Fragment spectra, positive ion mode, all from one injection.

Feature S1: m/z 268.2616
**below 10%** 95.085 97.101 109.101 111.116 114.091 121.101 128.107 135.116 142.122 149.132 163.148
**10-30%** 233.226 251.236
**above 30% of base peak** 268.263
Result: The ion is C17H34NO+. Estimated probability 0.97. Retention time: 26.1 min.
Peaks: 268.263 = precursor; 251.236 = C17H31O+; 233.226 = C17H29+; 142.122 = C8H16NO+; 135.116 = C10H15+; 128.107 = C7H14NO+; 121.101 = C9H13+; 114.091 = C6H12NO+; 111.116 = C8H15+; 109.101 = C8H13+; 97.101 = C7H13+; 95.085 = C7H11+

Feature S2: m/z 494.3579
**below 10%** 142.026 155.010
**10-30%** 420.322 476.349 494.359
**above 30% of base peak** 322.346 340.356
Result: Lipid LPE O-20:1 (C25H52NO6P, [M+H]+); chains and positions are not fixed. Estimated probability 0.91. Retention time: 32.5 min.
Peaks: 494.359 = precursor; 476.349 = C25H51NO5P+; 420.322 = C22H47NO4P+; 340.356 = C22H46NO+; 322.346 = C22H44N+; 155.010 = C3H8O5P+

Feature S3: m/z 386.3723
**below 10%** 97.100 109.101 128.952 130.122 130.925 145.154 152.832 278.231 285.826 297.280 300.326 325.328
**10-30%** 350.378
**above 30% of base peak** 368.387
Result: No confident match or formula. Retention time: 28.4 min.

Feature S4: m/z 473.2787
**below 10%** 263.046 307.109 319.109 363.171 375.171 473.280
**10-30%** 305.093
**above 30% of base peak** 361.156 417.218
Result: C28H42O4P+; most likely C28H41O4P as [M+H]+. No structure assigned. Likely class: Organic phosphoric acids and derivatives. Estimated probability 0.92. Retention time: 28.7 min.
Ranked candidates for C28H41O4P [M+H]+: CC(C)(C)c1cc2c(c(C(C)(C)C)c1)OP(=O)(O)Oc1c-2cc(C(C)(C)C)cc1C(C)(C)C 49%; CCCc1cc2c(c(C(C)(C)C)c1)OP(=O)(O)Oc1c(cc(CCC)cc1C(C)(C)C)CC2 3%; something else 48%
Peaks: 473.280 = precursor; 417.218 = C24H34O4P+; 363.171 = C20H28O4P+; 361.156 = C20H26O4P+; 305.093 = C16H18O4P+

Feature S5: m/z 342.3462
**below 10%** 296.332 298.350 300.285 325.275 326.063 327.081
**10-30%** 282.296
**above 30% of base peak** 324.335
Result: Not annotated. Retention time: 29.5 min.

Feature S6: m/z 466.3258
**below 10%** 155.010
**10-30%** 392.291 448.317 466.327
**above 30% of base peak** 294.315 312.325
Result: C23H49NO6P+; most likely C23H48NO6P as [M+H]+. No structure assigned. Likely class: Glycerophospholipids. Estimated probability 0.98. Retention time: 26.1 min.
Peaks: 466.327 = precursor; 448.317 = C23H47NO5P+; 392.291 = C20H43NO4P+; 312.325 = C20H42NO+; 294.315 = C20H40N+; 155.010 = C3H8O5P+

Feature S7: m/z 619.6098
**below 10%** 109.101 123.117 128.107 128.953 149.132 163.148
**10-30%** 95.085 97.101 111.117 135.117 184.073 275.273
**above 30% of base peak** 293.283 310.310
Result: The ion is C40H79N2O2+. Estimated probability 0.93. Retention time: 30.2 min.
Peaks: 310.310 = C20H40NO+; 293.283 = C20H37O+; 275.273 = C20H35+; 163.148 = C12H19+; 149.132 = C11H17+; 135.117 = C10H15+; 128.107 = C7H14NO+; 123.117 = C9H15+; 111.117 = C8H15+; 109.101 = C8H13+; 97.101 = C7H13+; 95.085 = C7H11+

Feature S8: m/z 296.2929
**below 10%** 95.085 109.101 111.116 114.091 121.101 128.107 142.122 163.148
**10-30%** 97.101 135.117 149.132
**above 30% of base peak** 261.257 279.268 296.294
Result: The ion is C19H38NO+. Likely class: Fatty Acyls. Estimated probability 1.00. Retention time: 27.9 min.
Peaks: 296.294 = precursor; 279.268 = C19H35O+; 261.257 = C19H33+; 149.132 = C11H17+; 142.122 = C8H16NO+; 135.117 = C10H15+; 128.107 = C7H14NO+; 121.101 = C9H13+; 114.091 = C6H12NO+; 111.116 = C8H15+; 109.101 = C8H13+; 97.101 = C7H13+; 95.085 = C7H11+

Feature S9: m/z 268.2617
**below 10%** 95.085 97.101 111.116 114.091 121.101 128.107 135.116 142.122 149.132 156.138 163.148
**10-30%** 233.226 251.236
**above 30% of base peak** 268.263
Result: The ion is C17H34NO+. Estimated probability 0.98. Retention time: 27.8 min.
Peaks: 268.263 = precursor; 251.236 = C17H31O+; 233.226 = C17H29+; 156.138 = C9H18NO+; 142.122 = C8H16NO+; 135.116 = C10H15+; 128.107 = C7H14NO+; 121.101 = C9H13+; 114.091 = C6H12NO+; 111.116 = C8H15+; 97.101 = C7H13+; 95.085 = C7H11+

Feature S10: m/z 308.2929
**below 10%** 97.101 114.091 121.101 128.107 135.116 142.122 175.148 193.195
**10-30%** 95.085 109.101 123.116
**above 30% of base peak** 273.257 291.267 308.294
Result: The ion is C20H38NO+. Estimated probability 0.99. Retention time: 26.8 min.
Peaks: 308.294 = precursor; 291.267 = C20H35O+; 273.257 = C20H33+; 193.195 = C14H25+; 142.122 = C8H16NO+; 135.116 = C10H15+; 128.107 = C7H14NO+; 123.116 = C9H15+; 121.101 = C9H13+; 114.091 = C6H12NO+; 109.101 = C8H13+; 97.101 = C7H13+; 95.085 = C7H11+

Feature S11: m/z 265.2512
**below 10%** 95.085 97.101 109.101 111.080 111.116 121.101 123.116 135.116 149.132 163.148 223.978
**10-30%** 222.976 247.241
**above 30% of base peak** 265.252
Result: The ion is C18H33O+. Estimated probability 1.00. Retention time: 34.0 min.
Peaks: 265.252 = precursor; 247.241 = C18H31+; 163.148 = C12H19+; 149.132 = C11H17+; 135.116 = C10H15+; 123.116 = C9H15+; 121.101 = C9H13+; 111.116 = C8H15+; 111.080 = C7H11O+; 109.101 = C8H13+; 97.101 = C7H13+; 95.085 = C7H11+

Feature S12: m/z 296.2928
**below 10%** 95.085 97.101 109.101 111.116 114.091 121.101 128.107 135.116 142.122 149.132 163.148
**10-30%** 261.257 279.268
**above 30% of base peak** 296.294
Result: The ion is C19H38NO+. Likely class: Fatty Acyls. Estimated probability 1.00. Retention time: 29.0 min.
Peaks: 296.294 = precursor; 279.268 = C19H35O+; 261.257 = C19H33+; 149.132 = C11H17+; 142.122 = C8H16NO+; 135.116 = C10H15+; 128.107 = C7H14NO+; 121.101 = C9H13+; 114.091 = C6H12NO+; 111.116 = C8H15+; 109.101 = C8H13+; 97.101 = C7H13+; 95.085 = C7H11+

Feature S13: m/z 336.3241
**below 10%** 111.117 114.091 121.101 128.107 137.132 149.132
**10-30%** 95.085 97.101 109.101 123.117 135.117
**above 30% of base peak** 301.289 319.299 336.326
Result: The ion is C22H42NO+. Estimated probability 0.99. Retention time: 31.9 min.
Peaks: 336.326 = precursor; 319.299 = C22H39O+; 301.289 = C22H37+; 149.132 = C11H17+; 137.132 = C10H17+; 135.117 = C10H15+; 128.107 = C7H14NO+; 123.117 = C9H15+; 121.101 = C9H13+; 114.091 = C6H12NO+; 111.117 = C8H15+; 109.101 = C8H13+; 97.101 = C7H13+; 95.085 = C7H11+

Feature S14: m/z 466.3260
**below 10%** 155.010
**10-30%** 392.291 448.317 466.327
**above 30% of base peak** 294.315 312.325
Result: C23H49NO6P+; most likely C23H48NO6P as [M+H]+. No structure assigned. Likely class: Glycerophospholipids. Estimated probability 0.98. Retention time: 27.2 min.
Peaks: 466.327 = precursor; 448.317 = C23H47NO5P+; 392.291 = C20H43NO4P+; 312.325 = C20H42NO+; 294.315 = C20H40N+; 155.010 = C3H8O5P+

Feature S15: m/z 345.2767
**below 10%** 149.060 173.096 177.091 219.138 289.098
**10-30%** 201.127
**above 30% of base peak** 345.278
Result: The ion is C23H37O2+. Estimated probability 0.97. Retention time: 30.1 min.
Peaks: 345.278 = precursor; 219.138 = C14H19O2+; 201.127 = C14H17O+; 173.096 = C12H13O+; 149.060 = C9H9O2+

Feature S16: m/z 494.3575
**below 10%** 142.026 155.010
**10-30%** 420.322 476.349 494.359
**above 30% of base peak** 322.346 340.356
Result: Lipid LPE O-20:1 (C25H52NO6P, [M+H]+); chains and positions are not fixed. Estimated probability 0.91. Retention time: 33.5 min.
Peaks: 494.359 = precursor; 476.349 = C25H51NO5P+; 420.322 = C22H47NO4P+; 340.356 = C22H46NO+; 322.346 = C22H44N+; 155.010 = C3H8O5P+

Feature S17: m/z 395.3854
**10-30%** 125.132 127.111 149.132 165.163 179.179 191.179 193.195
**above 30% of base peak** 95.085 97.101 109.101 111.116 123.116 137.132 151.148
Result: C26H51O2+; most likely C26H50O2 as [M+H]+. No structure assigned. Estimated probability 0.80. Retention time: 29.7 min.
Peaks: 193.195 = C14H25+; 191.179 = C14H23+; 179.179 = C13H23+; 165.163 = C12H21+; 151.148 = C11H19+; 149.132 = C11H17+; 137.132 = C10H17+; 127.111 = C8H15O+; 125.132 = C9H17+; 123.116 = C9H15+; 111.116 = C8H15+; 109.101 = C8H13+; 97.101 = C7H13+; 95.085 = C7H11+

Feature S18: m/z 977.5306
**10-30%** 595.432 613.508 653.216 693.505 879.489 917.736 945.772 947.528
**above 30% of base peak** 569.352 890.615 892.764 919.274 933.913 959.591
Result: Unknown. Retention time: 34.0 min.

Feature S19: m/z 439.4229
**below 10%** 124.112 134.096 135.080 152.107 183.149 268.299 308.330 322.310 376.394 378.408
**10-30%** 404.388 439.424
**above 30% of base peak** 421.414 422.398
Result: C27H55N2O2+; most likely C27H54N2O2 as [M+H]+. No structure assigned. Estimated probability 0.93. Retention time: 28.6 min.
Peaks: 439.424 = precursor; 422.398 = C27H52NO2+; 421.414 = C27H53N2O+; 404.388 = C27H50NO+; 378.408 = C26H52N+; 308.330 = C21H42N+; 268.299 = C18H38N+; 183.149 = C10H19N2O+; 152.107 = C9H14NO+; 124.112 = C8H14N+

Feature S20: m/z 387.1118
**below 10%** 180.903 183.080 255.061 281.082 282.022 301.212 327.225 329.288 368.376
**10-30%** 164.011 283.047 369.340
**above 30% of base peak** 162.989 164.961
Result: Not annotated. Retention time: 29.7 min.

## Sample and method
Organism or sample type: Homo sapiens
Mass spectrometer: LTQ Orbitrap Velos
Preparation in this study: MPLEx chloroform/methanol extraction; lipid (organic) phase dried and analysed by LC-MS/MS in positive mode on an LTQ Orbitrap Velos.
Treatment: mock infection
Time: 7 hours
Method: lipidomics, positive mode
Material: Calu-3 2B4 cells
Study: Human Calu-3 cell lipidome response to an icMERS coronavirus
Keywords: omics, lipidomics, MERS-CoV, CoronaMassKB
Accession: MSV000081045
